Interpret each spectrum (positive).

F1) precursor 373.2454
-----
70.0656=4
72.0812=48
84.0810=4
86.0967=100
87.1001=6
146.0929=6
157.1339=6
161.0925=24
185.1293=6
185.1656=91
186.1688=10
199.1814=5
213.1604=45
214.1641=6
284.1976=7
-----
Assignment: Likely formula C17H32N4O5 ([M+H]+, ion C17H33N4O5+). Elutes at 1.2 min.
Peaks:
  284.1976: C14H26N3O3+ loss of C3H7NO2
  213.1604: C11H21N2O2+
  199.1814: C11H23N2O+
  185.1656: C10H21N2O+
  185.1293: C9H17N2O2+
  161.0925: C6H13N2O3+
  157.1339: C8H17N2O+
  146.0929: C5H12N3O2+
  86.0967: C5H12N+
  84.0810: C5H10N+
  72.0812: C4H10N+
  70.0656: C4H8N+
Structure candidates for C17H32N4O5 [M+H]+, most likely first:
  CCC(C)C(NC(=O)C(N)C(C)C)C(=O)NC(C)C(=O)NC(C)C(=O)O (in silico): 15%
  other: 85%

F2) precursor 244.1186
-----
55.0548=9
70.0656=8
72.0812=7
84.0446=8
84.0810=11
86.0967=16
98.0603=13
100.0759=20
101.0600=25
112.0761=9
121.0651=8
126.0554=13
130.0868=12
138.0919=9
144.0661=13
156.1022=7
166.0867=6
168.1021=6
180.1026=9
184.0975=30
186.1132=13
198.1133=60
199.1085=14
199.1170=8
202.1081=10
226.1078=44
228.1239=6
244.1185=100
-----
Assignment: The ion is C11H18NO5+. Elutes at 1.2 min.
Peaks:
  244.1185: precursor
  226.1078: C11H16NO4+ loss of H2O
  202.1081: C9H16NO4+ loss of C2H2O
  198.1133: C10H16NO3+ loss of CH2O2
  186.1132: C9H16NO3+ loss of C2H2O2
  184.0975: C9H14NO3+ loss of C2H4O2
  180.1026: C10H14NO2+ loss of CH2O2 + H2O
  168.1021: C9H14NO2+ loss of C2H4O3
  166.0867: C9H12NO2+ loss of C2H6O3
  156.1022: C8H14NO2+ loss of C3H4O3
  144.0661: C6H10NO3+
  138.0919: C8H12NO+
  130.0868: C6H12NO2+
  126.0554: C6H8NO2+
  121.0651: C8H9O+
  112.0761: C6H10NO+
  101.0600: C5H9O2+
  100.0759: C5H10NO+
  98.0603: C5H8NO+
  86.0967: C5H12N+
  84.0810: C5H10N+
  84.0446: C4H6NO+
  72.0812: C4H10N+
  70.0656: C4H8N+
  55.0548: C4H7+

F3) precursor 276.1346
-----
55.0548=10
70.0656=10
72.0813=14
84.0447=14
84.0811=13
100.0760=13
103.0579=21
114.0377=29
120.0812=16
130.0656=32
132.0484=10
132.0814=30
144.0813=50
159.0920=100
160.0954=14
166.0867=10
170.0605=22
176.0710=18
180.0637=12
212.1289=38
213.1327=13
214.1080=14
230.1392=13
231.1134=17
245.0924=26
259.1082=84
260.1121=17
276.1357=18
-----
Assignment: The ion is C14H18N3O3+. Elutes at 1.2 min.
Peaks:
  276.1357: precursor
  259.1082: C14H15N2O3+ loss of NH3
  245.0924: C13H13N2O3+ loss of CH5N
  231.1134: C13H15N2O2+ loss of CH3NO
  176.0710: C10H10NO2+
  170.0605: C11H8NO+
  166.0867: C9H12NO2+
  159.0920: C10H11N2+
  144.0813: C10H10N+
  132.0814: C9H10N+
  130.0656: C9H8N+
  120.0812: C8H10N+
  100.0760: C5H10NO+
  84.0811: C5H10N+
  84.0447: C4H6NO+
  72.0813: C4H10N+
  70.0656: C4H8N+
  55.0548: C4H7+

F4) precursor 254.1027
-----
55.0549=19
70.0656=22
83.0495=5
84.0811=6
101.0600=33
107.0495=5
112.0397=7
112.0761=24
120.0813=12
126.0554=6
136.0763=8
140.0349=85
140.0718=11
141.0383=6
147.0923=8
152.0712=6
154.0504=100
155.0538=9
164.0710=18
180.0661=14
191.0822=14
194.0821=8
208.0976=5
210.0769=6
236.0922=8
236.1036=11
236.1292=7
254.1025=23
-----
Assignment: Likely formula C12H15NO5 ([M+H]+, ion C12H16NO5+). Elutes at 1.3 min.
Peaks:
  254.1025: precursor
  236.0922: C12H14NO4+ loss of H2O
  210.0769: C10H12NO4+ loss of C2H4O
  208.0976: C11H14NO3+ loss of CH2O2
  194.0821: C10H12NO3+ loss of C2H4O2
  180.0661: C9H10NO3+ loss of C3H6O2
  164.0710: C9H10NO2+ loss of C3H6O3
  154.0504: C7H8NO3+
  152.0712: C8H10NO2+
  140.0718: C7H10NO2+
  140.0349: C6H6NO3+
  136.0763: C8H10NO+
  126.0554: C6H8NO2+
  120.0813: C8H10N+
  112.0761: C6H10NO+
  112.0397: C5H6NO2+
  107.0495: C7H7O+
  101.0600: C5H9O2+
  84.0811: C5H10N+
  83.0495: C5H7O+
  70.0656: C4H8N+
  55.0549: C4H7+

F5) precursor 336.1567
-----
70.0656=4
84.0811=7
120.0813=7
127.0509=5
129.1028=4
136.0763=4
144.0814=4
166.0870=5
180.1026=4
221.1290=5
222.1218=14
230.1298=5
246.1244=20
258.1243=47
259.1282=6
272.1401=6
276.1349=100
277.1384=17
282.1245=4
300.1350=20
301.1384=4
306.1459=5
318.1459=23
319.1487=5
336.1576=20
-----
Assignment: Likely formula C16H21N3O5 ([M+H]+, ion C16H22N3O5+). Elutes at 1.3 min.
Peaks:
  336.1576: precursor
  318.1459: C16H20N3O4+ loss of H2O
  306.1459: C15H20N3O4+ loss of CH2O
  300.1350: C16H18N3O3+ loss of 2 H2O
  282.1245: C16H16N3O2+ loss of 3 H2O
  276.1349: C14H18N3O3+ loss of C2H4O2
  272.1401: C15H18N3O2+ loss of CH2O2 + H2O
  258.1243: C14H16N3O2+ loss of C2H6O3
  246.1244: C13H16N3O2+ loss of C3H6O3
  230.1298: C13H16N3O+
  221.1290: C12H17N2O2+
  180.1026: C10H14NO2+
  166.0870: C9H12NO2+
  144.0814: C10H10N+
  136.0763: C8H10NO+
  129.1028: C6H13N2O+
  127.0509: C5H7N2O2+
  120.0813: C8H10N+
  84.0811: C5H10N+
  70.0656: C4H8N+

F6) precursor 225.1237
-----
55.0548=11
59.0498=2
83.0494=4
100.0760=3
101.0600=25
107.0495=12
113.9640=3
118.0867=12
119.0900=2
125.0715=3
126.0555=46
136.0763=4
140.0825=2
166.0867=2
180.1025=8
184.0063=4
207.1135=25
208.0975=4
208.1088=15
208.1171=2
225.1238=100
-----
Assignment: The ion is C11H17N2O3+. Elutes at 1.3 min.
Peaks:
  225.1238: precursor
  208.0975: C11H14NO3+ loss of NH3
  207.1135: C11H15N2O2+ loss of H2O
  180.1025: C10H14NO2+ loss of CH3NO
  166.0867: C9H12NO2+ loss of C2H5NO
  136.0763: C8H10NO+ loss of C3H7NO2
  126.0555: C6H8NO2+ loss of C5H9NO
  125.0715: C6H9N2O+
  118.0867: C5H12NO2+
  107.0495: C7H7O+
  101.0600: C5H9O2+
  100.0760: C5H10NO+
  83.0494: C5H7O+
  59.0498: C3H7O+
  55.0548: C4H7+

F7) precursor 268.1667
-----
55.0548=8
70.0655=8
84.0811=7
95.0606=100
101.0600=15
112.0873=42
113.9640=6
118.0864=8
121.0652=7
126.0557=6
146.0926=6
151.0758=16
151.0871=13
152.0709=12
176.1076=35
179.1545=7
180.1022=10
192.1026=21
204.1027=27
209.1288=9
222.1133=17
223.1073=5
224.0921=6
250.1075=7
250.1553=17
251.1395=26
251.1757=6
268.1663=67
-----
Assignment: Likely formula C13H21N3O3 ([M+H]+, ion C13H22N3O3+). Class: Fatty Acyls. Elutes at 1.3 min.
Peaks:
  268.1663: precursor
  251.1395: C13H19N2O3+ loss of NH3
  250.1553: C13H20N3O2+ loss of H2O
  222.1133: C12H16NO3+ loss of CH6N2
  209.1288: C11H17N2O2+ loss of C2H5NO
  204.1027: C12H14NO2+ loss of CH8N2O
  192.1026: C11H14NO2+ loss of C2H8N2O
  180.1022: C10H14NO2+ loss of C3H8N2O
  179.1545: C11H19N2+ loss of C2H3NO3
  176.1076: C11H14NO+ loss of C2H8N2O2
  152.0709: C8H10NO2+
  151.0871: C8H11N2O+
  151.0758: C9H11O2+
  146.0926: C5H12N3O2+
  126.0557: C6H8NO2+
  121.0652: C8H9O+
  118.0864: C5H12NO2+
  112.0873: C5H10N3+
  101.0600: C5H9O2+
  95.0606: C5H7N2+
  84.0811: C5H10N+
  70.0655: C4H8N+
  55.0548: C4H7+
Structure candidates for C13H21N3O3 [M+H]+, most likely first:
  O=C(O)CCCCCCC(=O)NCCc1cnc[nH]1 (in silico): 16%
  other: 84%

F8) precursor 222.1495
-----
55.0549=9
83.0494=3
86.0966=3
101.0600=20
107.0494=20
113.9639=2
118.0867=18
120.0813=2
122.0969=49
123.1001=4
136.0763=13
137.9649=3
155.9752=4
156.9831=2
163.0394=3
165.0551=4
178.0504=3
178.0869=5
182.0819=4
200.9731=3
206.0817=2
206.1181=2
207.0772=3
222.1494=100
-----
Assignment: The ion is C13H20NO2+. Elutes at 1.3 min.
Peaks:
  222.1494: precursor
  206.1181: C12H16NO2+ loss of CH4
  178.0869: C10H12NO2+ loss of C3H8
  136.0763: C8H10NO+ loss of C5H10O
  122.0969: C8H12N+
  120.0813: C8H10N+
  118.0867: C5H12NO2+
  107.0494: C7H7O+
  101.0600: C5H9O2+
  86.0966: C5H12N+
  83.0494: C5H7O+
  55.0549: C4H7+

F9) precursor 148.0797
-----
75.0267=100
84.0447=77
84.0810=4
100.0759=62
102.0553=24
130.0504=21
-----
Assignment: Likely formula C6H13NOS ([M+H]+, ion C6H14NOS+). Elutes at 1.3 min.
Peaks:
  100.0759: C5H10NO+ loss of CH4S
  84.0810: C5H10N+ loss of CH4OS
  84.0447: C4H6NO+ loss of C2H8S
  75.0267: C3H7S+ loss of C3H7NO
Structure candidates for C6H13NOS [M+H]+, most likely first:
  N-(2-methylsulfanylethyl)propanamide, CCC(=O)NCCSC (in silico): 22%
  other: 78%

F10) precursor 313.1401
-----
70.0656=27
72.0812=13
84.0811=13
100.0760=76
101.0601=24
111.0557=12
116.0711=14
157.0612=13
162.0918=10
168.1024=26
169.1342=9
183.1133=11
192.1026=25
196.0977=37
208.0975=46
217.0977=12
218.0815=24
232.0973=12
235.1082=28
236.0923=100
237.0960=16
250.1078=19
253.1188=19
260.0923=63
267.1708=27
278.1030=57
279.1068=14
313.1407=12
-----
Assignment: Ion formula probably C14H21N2O6+. Elutes at 1.4 min.
Peaks:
  313.1407: precursor
  278.1030: C14H16NO5+ loss of H2O + NH3
  260.0923: C14H14NO4+ loss of 2 H2O + NH3
  253.1188: C12H17N2O4+ loss of C2H4O2
  250.1078: C13H16NO4+ loss of CH5NO2
  236.0923: C12H14NO4+ loss of C2H7NO2
  235.1082: C12H15N2O3+ loss of C2H6O3
  232.0973: C13H14NO3+ loss of CH7NO3
  218.0815: C12H12NO3+ loss of C2H9NO3
  217.0977: C12H13N2O2+ loss of C2H8O4
  208.0975: C11H14NO3+
  196.0977: C10H14NO3+
  192.1026: C11H14NO2+
  183.1133: C9H15N2O2+
  169.1342: C9H17N2O+
  168.1024: C9H14NO2+
  162.0918: C10H12NO+
  157.0612: C6H9N2O3+
  116.0711: C5H10NO2+
  111.0557: C5H7N2O+
  101.0601: C5H9O2+
  100.0760: C5H10NO+
  84.0811: C5H10N+
  72.0812: C4H10N+
  70.0656: C4H8N+

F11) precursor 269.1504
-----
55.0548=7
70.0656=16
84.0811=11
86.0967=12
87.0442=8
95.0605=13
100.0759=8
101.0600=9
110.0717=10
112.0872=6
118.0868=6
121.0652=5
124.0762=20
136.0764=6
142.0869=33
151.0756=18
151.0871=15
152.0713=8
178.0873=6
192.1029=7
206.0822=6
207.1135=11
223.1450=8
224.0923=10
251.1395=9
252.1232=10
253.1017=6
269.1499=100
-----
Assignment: The ion is C13H21N2O4+. Elutes at 1.4 min.
Peaks:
  269.1499: precursor
  252.1232: C13H18NO4+ loss of NH3
  251.1395: C13H19N2O3+ loss of H2O
  224.0923: C11H14NO4+ loss of C2H7N
  223.1450: C12H19N2O2+ loss of CH2O2
  207.1135: C11H15N2O2+ loss of C2H6O2
  206.0822: C11H12NO3+ loss of C2H9NO
  192.1029: C11H14NO2+ loss of C2H7NO2
  178.0873: C10H12NO2+ loss of C3H9NO2
  152.0713: C8H10NO2+
  151.0871: C8H11N2O+
  151.0756: C9H11O2+
  142.0869: C7H12NO2+
  136.0764: C8H10NO+
  124.0762: C7H10NO+
  121.0652: C8H9O+
  118.0868: C5H12NO2+
  101.0600: C5H9O2+
  100.0759: C5H10NO+
  95.0605: C5H7N2+
  87.0442: C4H7O2+
  86.0967: C5H12N+
  84.0811: C5H10N+
  70.0656: C4H8N+
  55.0548: C4H7+
Structure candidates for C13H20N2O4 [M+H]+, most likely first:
  Cc1ncc(CO)c(CNC(C(=O)O)C(C)C)c1O: 11%
  other: 89%

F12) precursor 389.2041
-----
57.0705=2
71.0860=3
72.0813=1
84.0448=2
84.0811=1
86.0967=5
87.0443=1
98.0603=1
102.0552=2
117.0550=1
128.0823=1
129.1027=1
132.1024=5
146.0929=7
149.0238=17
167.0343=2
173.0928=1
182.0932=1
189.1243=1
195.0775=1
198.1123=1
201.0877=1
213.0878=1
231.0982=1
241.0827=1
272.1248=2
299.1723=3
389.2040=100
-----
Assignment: Likely formula C16H28N4O7 ([M+H]+, ion C16H29N4O7+). Elutes at 1.4 min.
Peaks:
  389.2040: precursor
  299.1723: C13H23N4O4+ loss of C3H6O3
  272.1248: C11H18N3O5+
  241.0827: C10H13N2O5+
  231.0982: C9H15N2O5+
  213.0878: C9H13N2O4+
  201.0877: C8H13N2O4+
  198.1123: C10H16NO3+
  195.0775: C9H11N2O3+
  189.1243: C8H17N2O3+
  182.0932: C8H12N3O2+
  173.0928: C7H13N2O3+
  167.0343: C8H7O4+
  149.0238: C8H5O3+
  146.0929: C5H12N3O2+
  132.1024: C6H14NO2+
  129.1027: C6H13N2O+
  128.0823: C5H10N3O+
  117.0550: C5H9O3+
  102.0552: C4H8NO2+
  98.0603: C5H8NO+
  87.0443: C4H7O2+
  86.0967: C5H12N+
  84.0811: C5H10N+
  84.0448: C4H6NO+
  72.0813: C4H10N+
  71.0860: C5H11+
  57.0705: C4H9+

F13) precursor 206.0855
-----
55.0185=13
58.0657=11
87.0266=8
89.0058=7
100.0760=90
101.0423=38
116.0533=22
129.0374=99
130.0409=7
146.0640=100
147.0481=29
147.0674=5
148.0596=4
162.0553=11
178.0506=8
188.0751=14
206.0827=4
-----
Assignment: Likely formula C8H15NO3S ([M+H]+, ion C8H16NO3S+). Class: Carboxylic acids and derivatives. Elutes at 1.4 min.
Peaks:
  188.0751: C8H14NO2S+ loss of H2O
  147.0481: C6H11O2S+ loss of C2H5NO
  146.0640: C6H12NOS+ loss of C2H4O2
  129.0374: C6H9OS+ loss of C2H7NO2
  116.0533: C5H10NS+ loss of C3H6O3
  101.0423: C5H9S+
  100.0760: C5H10NO+
  89.0058: C3H5OS+
  87.0266: C4H7S+
  58.0657: C3H8N+
  55.0185: C3H3O+
Structure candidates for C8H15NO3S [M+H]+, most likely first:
  3-[(2R)-2-acetamidopropyl]sulfanylpropanoic acid, CC(=O)NC(C)CSCCC(=O)O: 12%
  3-(3-acetamidopropylsulfanyl)propanoic acid, CC(=O)NCCCSCCC(=O)O: 8%
  other: 80%

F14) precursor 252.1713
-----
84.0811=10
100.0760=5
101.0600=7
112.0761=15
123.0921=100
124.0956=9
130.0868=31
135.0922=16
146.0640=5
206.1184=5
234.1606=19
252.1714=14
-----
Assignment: The ion is C13H22N3O2+. Elutes at 1.4 min.
Peaks:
  252.1714: precursor
  234.1606: C13H20N3O+ loss of H2O
  206.1184: C12H16NO2+ loss of CH6N2
  135.0922: C8H11N2+
  130.0868: C6H12NO2+
  123.0921: C7H11N2+
  112.0761: C6H10NO+
  101.0600: C5H9O2+
  100.0760: C5H10NO+
  84.0811: C5H10N+

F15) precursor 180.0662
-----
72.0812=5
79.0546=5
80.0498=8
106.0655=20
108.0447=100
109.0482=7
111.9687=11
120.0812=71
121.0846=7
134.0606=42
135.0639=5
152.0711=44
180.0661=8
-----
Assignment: The ion is C9H10NO3+. Elutes at 1.4 min.
Peaks:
  180.0661: precursor
  152.0711: C8H10NO2+ loss of CO
  134.0606: C8H8NO+ loss of CH2O2
  108.0447: C6H6NO+ loss of C3H4O2
  106.0655: C7H8N+ loss of C2H2O3
  80.0498: C5H6N+
  79.0546: C6H7+
Structure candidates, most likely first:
  2-[2-formyl-5-(hydroxymethyl)pyrrol-1-yl]propanoic acid, CC(C(=O)O)n1c(C=O)ccc1CO as [M+H-H2O]+ (in silico): 12%
  CC1C(=O)OCc2ccc(C=O)n21 as [M+H]+: 8%
  other: 80%

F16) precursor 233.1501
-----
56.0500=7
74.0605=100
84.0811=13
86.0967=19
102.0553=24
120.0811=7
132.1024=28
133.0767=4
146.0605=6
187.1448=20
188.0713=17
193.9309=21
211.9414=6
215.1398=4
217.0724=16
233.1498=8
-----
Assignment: Likely formula C10H20N2O4 ([M+H]+, ion C10H21N2O4+). Elutes at 1.4 min.
Peaks:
  233.1498: precursor
  215.1398: C10H19N2O3+ loss of H2O
  187.1448: C9H19N2O2+ loss of CH2O2
  133.0767: C8H9N2+
  132.1024: C6H14NO2+
  120.0811: C8H10N+
  102.0553: C4H8NO2+
  86.0967: C5H12N+
  84.0811: C5H10N+
  74.0605: C3H8NO+
  56.0500: C3H6N+

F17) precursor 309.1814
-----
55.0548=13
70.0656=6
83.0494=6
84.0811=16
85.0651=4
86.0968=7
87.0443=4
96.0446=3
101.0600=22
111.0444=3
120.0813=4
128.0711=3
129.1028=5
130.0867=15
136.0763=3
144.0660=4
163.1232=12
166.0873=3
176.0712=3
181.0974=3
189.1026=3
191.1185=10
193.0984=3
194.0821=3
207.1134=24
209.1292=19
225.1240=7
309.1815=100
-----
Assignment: The ion is C16H25N2O4+. Elutes at 1.5 min.
Peaks:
  309.1815: precursor
  225.1240: C11H17N2O3+ loss of C5H8O
  209.1292: C11H17N2O2+
  207.1134: C11H15N2O2+
  194.0821: C10H12NO3+
  193.0984: C10H13N2O2+
  191.1185: C11H15N2O+
  189.1026: C11H13N2O+
  181.0974: C9H13N2O2+
  176.0712: C10H10NO2+
  166.0873: C9H12NO2+
  163.1232: C10H15N2+
  144.0660: C6H10NO3+
  136.0763: C8H10NO+
  130.0867: C6H12NO2+
  129.1028: C6H13N2O+
  128.0711: C6H10NO2+
  120.0813: C8H10N+
  111.0444: C6H7O2+
  101.0600: C5H9O2+
  96.0446: C5H6NO+
  87.0443: C4H7O2+
  86.0968: C5H12N+
  85.0651: C5H9O+
  84.0811: C5H10N+
  83.0494: C5H7O+
  70.0656: C4H8N+
  55.0548: C4H7+

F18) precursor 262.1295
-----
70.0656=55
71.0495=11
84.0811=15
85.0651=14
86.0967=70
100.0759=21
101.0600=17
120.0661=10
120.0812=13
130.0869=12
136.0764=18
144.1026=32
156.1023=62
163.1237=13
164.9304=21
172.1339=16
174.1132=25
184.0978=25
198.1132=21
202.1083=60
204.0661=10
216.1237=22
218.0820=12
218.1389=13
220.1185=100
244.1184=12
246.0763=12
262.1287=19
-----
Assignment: Likely formula C11H19NO6 ([M+H]+, ion C11H20NO6+). Elutes at 1.5 min.
Peaks:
  262.1287: precursor
  244.1184: C11H18NO5+ loss of H2O
  220.1185: C9H18NO5+ loss of C2H2O
  218.1389: C10H20NO4+ loss of CO2
  216.1237: C10H18NO4+ loss of CH2O2
  202.1083: C9H16NO4+ loss of C2H4O2
  198.1132: C10H16NO3+ loss of CH2O2 + H2O
  184.0978: C9H14NO3+ loss of C2H6O3
  174.1132: C8H16NO3+ loss of C3H4O3
  172.1339: C9H18NO2+ loss of C2H2O4
  156.1023: C8H14NO2+
  144.1026: C7H14NO2+
  136.0764: C8H10NO+
  130.0869: C6H12NO2+
  120.0812: C8H10N+
  120.0661: C4H10NO3+
  101.0600: C5H9O2+
  100.0759: C5H10NO+
  86.0967: C5H12N+
  85.0651: C5H9O+
  84.0811: C5H10N+
  71.0495: C4H7O+
  70.0656: C4H8N+
Structure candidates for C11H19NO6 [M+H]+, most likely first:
  CC(=O)OC(C)C(NC(C(=O)O)C(C)C)C(=O)O: 19%
  other: 81%

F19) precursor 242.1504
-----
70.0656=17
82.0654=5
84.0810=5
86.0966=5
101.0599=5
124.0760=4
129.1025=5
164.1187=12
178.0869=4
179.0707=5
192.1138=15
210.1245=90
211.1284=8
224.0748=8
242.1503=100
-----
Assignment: The ion is C11H20N3O3+. Elutes at 1.5 min.
Peaks:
  242.1503: precursor
  210.1245: C10H16N3O2+ loss of CH4O
  192.1138: C10H14N3O+ loss of CH6O2
  178.0869: C10H12NO2+ loss of CH8N2O
  164.1187: C9H14N3+ loss of C2H6O3
  129.1025: C6H13N2O+
  124.0760: C7H10NO+
  101.0599: C5H9O2+
  86.0966: C5H12N+
  84.0810: C5H10N+
  82.0654: C5H8N+
  70.0656: C4H8N+

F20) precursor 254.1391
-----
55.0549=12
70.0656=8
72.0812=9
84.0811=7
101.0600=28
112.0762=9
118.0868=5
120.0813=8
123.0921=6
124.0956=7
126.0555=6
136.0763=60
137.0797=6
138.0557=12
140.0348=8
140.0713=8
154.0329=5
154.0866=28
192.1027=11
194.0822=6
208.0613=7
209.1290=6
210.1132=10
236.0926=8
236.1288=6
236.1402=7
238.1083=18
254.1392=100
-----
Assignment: The ion is C13H20NO4+. Elutes at 1.5 min.
Peaks:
  254.1392: precursor
  238.1083: C12H16NO4+ loss of CH4
  236.1288: C13H18NO3+ loss of H2O
  210.1132: C11H16NO3+ loss of C2H4O
  194.0822: C10H12NO3+ loss of C3H8O
  192.1027: C11H14NO2+ loss of C2H6O2
  154.0866: C8H12NO2+
  140.0713: C7H10NO2+
  140.0348: C6H6NO3+
  138.0557: C7H8NO2+
  136.0763: C8H10NO+
  126.0555: C6H8NO2+
  120.0813: C8H10N+
  118.0868: C5H12NO2+
  112.0762: C6H10NO+
  101.0600: C5H9O2+
  84.0811: C5H10N+
  72.0812: C4H10N+
  70.0656: C4H8N+
  55.0549: C4H7+

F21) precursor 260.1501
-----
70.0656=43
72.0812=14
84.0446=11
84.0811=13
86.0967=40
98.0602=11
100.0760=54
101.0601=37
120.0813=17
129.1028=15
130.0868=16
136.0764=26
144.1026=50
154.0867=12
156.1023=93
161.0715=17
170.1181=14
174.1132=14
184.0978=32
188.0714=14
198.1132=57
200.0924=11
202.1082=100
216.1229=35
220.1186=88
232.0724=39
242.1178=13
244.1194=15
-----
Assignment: Likely formula C12H21NO5 ([M+H]+, ion C12H22NO5+). Elutes at 1.5 min.
Peaks:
  244.1194: C11H18NO5+ loss of CH4
  220.1186: C9H18NO5+ loss of C3H4
  216.1229: C10H18NO4+ loss of C2H4O
  202.1082: C9H16NO4+ loss of C3H6O
  200.0924: C9H14NO4+ loss of C3H8O
  198.1132: C10H16NO3+ loss of C2H6O2
  184.0978: C9H14NO3+ loss of C3H8O2
  174.1132: C8H16NO3+ loss of C4H6O2
  170.1181: C9H16NO2+ loss of C3H6O3
  156.1023: C8H14NO2+
  154.0867: C8H12NO2+
  144.1026: C7H14NO2+
  136.0764: C8H10NO+
  130.0868: C6H12NO2+
  120.0813: C8H10N+
  101.0601: C5H9O2+
  100.0760: C5H10NO+
  98.0602: C5H8NO+
  86.0967: C5H12N+
  84.0811: C5H10N+
  84.0446: C4H6NO+
  72.0812: C4H10N+
  70.0656: C4H8N+

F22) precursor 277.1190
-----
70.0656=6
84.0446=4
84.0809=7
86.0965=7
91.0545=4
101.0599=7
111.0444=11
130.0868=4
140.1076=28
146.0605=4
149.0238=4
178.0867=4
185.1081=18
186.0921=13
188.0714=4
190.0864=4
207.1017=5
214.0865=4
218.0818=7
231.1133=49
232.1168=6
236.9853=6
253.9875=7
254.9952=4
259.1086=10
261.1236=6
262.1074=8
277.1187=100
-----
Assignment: Likely formula C14H16N2O4 ([M+H]+, ion C14H17N2O4+). Elutes at 1.5 min.
Peaks:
  277.1187: precursor
  259.1086: C14H15N2O3+ loss of H2O
  231.1133: C13H15N2O2+ loss of CH2O2
  218.0818: C12H12NO3+ loss of C2H5NO
  214.0865: C13H12NO2+ loss of CH5NO2
  207.1017: C12H15O3+ loss of C2H2N2O
  190.0864: C11H12NO2+ loss of C3H5NO2
  188.0714: C11H10NO2+ loss of C3H7NO2
  186.0921: C12H12NO+ loss of C2H5NO3
  185.1081: C12H13N2+ loss of C2H4O4
  178.0867: C10H12NO2+ loss of C4H5NO2
  149.0238: C8H5O3+
  146.0605: C9H8NO+
  140.1076: C8H14NO+
  130.0868: C6H12NO2+
  111.0444: C6H7O2+
  101.0599: C5H9O2+
  91.0545: C7H7+
  86.0965: C5H12N+
  84.0809: C5H10N+
  84.0446: C4H6NO+
  70.0656: C4H8N+

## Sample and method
Species: Homo sapiens
Acquired on: Q Exactive
Treatment: vegan diet
Method: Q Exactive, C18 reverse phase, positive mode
Material form: lyophilized
Material: feces
Extract: methanol-water (1:1)
Title: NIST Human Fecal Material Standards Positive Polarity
